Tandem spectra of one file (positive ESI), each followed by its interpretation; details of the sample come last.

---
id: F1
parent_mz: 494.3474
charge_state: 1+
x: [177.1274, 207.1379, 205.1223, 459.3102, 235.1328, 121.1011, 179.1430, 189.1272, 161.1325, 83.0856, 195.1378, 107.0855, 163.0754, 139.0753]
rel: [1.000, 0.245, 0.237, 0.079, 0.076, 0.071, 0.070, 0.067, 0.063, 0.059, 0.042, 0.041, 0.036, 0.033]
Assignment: Ion formula C28H48NO6+; adduct and structure open. RT 6.8 min.
Assigned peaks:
83.0856 C6H11+
107.0855 C8H11+
121.1011 C9H13+
161.1325 C12H17+
177.1274 C12H17O+
179.1430 C12H19O+
189.1272 C13H17O+
195.1378 C12H19O2+
205.1223 C13H17O2+
207.1379 C13H19O2+
235.1328 C14H19O3+
459.3102 C28H43O5+ (loss of H2O + NH3)

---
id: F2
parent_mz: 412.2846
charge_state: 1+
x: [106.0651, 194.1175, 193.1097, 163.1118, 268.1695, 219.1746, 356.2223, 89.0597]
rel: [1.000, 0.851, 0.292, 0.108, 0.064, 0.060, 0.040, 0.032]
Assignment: Ion C26H38NO3+, likely [M+H]+ of C26H37NO3; structure open. Class: Benzene and substituted derivatives. RT 6.9 min.
Assigned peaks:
106.0651 C7H8N+
163.1118 C11H15O+
193.1097 C11H15NO2+•
194.1175 C11H16NO2+
219.1746 C15H23O+
268.1695 C18H22NO+

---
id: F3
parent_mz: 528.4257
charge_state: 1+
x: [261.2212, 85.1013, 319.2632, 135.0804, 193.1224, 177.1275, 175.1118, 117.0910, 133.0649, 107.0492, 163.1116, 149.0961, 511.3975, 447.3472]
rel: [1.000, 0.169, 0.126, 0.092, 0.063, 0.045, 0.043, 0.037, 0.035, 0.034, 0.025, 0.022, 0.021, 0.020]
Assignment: Ion C30H58NO6+, likely [M+NH4]+ of C30H54O6; structure open. RT 6.9 min.
Assigned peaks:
85.1013 C6H13+
135.0804 C9H11O+
175.1118 C12H15O+
177.1275 C12H17O+
193.1224 C12H17O2+
261.2212 C18H29O+

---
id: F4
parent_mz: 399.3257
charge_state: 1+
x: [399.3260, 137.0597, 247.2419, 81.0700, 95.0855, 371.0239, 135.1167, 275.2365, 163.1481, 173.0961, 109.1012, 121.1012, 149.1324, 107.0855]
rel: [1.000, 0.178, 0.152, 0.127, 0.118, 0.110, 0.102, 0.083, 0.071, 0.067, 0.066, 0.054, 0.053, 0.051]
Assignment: Ion formula C27H43O2+; adduct and structure open. Class: Steroids and steroid derivatives. RT 7.2 min.
Structure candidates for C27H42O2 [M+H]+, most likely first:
0.09 CC(C)CCCC(C)C1CCC2C3CCC4=CC(=O)C(O)=CC4(C)C3CCC12C
0.05 Cholest-4-ene-3,6-dione, (8x,9x,14x)-, CC(C)CCCC(C)C1CCC2C3CC(=O)C4=CC(=O)CCC4(C)C3CCC12C
0.04 CC(CCCC(C)(C)O)C1CCC2C3CC=C4CC(=O)C=CC4(C)C3CCC12C
0.04 CC(C)CCCC(C)C1CCC2C3CCC45OC4C(=O)C=CC5(C)C3CCC12C
0.03 CC(C)CCCC(C)C1CCC2C3CCC4=CC(=O)CC(=O)C4(C)C3CCC12C (in silico)
0.75 other
Assigned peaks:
81.0700 C6H9+
95.0855 C7H11+
107.0855 C8H11+
109.1012 C8H13+
121.1012 C9H13+
135.1167 C10H15+
137.0597 C8H9O2+
149.1324 C11H17+
163.1481 C12H19+
173.0961 C12H13O+
247.2419 C18H31+
275.2365 C19H31O+
399.3260 C27H43O2+ (precursor)

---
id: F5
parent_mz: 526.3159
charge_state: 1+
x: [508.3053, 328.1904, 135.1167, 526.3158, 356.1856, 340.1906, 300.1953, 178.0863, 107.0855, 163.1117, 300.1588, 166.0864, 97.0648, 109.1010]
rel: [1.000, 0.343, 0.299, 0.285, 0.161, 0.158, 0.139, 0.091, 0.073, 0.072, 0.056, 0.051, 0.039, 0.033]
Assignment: Ion formula C31H44NO6+; adduct and structure open. RT 7.2 min.
Assigned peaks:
107.0855 C8H11+
135.1167 C10H15+
163.1117 C11H15O+
166.0864 C9H12NO2+
178.0863 C10H12NO2+
300.1588 C18H22NO3+
300.1953 C19H26NO2+
328.1904 C20H26NO3+
340.1906 C21H26NO3+
356.1856 C21H26NO4+
508.3053 C31H42NO5+ (loss of H2O)
526.3158 C31H44NO6+ (precursor)

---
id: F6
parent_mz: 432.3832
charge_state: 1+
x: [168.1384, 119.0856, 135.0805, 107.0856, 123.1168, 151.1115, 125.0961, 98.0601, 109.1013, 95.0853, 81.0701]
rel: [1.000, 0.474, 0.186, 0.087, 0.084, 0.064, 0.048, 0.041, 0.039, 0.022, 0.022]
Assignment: Ion formula C28H50NO2+; adduct and structure open. RT 7.3 min.
Assigned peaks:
98.0601 C5H8NO+
107.0856 C8H11+
119.0856 C9H11+
123.1168 C9H15+
125.0961 C8H13O+
135.0805 C9H11O+
151.1115 C10H15O+
168.1384 C10H18NO+

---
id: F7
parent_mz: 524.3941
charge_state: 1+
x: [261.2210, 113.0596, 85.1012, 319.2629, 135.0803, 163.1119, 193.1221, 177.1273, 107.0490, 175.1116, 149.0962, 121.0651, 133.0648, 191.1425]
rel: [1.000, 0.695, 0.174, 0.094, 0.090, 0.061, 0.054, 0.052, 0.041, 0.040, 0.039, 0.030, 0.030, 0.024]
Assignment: Ion formula C30H54NO6+; adduct and structure open. RT 7.3 min.
Assigned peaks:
85.1012 C6H13+
107.0490 C7H7O+
113.0596 C6H9O2+
135.0803 C9H11O+
163.1119 C11H15O+
175.1116 C12H15O+
177.1273 C12H17O+
193.1221 C12H17O2+
261.2210 C18H29O+
319.2629 C21H35O2+

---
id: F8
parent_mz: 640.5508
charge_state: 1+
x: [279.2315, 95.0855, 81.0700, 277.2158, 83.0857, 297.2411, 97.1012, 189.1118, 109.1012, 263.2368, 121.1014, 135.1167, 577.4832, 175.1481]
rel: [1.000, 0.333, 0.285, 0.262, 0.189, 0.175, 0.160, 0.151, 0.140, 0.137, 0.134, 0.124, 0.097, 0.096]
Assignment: Ion C38H74NO6+, likely [M+NH4]+ of C38H70O6; structure open. RT 7.4 min.
Assigned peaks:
81.0700 C6H9+
83.0857 C6H11+
95.0855 C7H11+
97.1012 C7H13+
109.1012 C8H13+
121.1014 C9H13+
135.1167 C10H15+
175.1481 C13H19+
189.1118 C9H17O4+
263.2368 C18H31O+
277.2158 C18H29O2+
279.2315 C18H31O2+
297.2411 C18H33O3+
577.4832 C36H65O5+ (loss of C2H9NO)

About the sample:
Sample origin: Homo sapiens
Instrument: Q Exactive
Clinical group: no disease reported
Material: tooth powder
Method: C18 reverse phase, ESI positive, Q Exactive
Extract: methanol-water (1:1)
Study: phase2 1000 teeth
Tags: Teeth, Stains
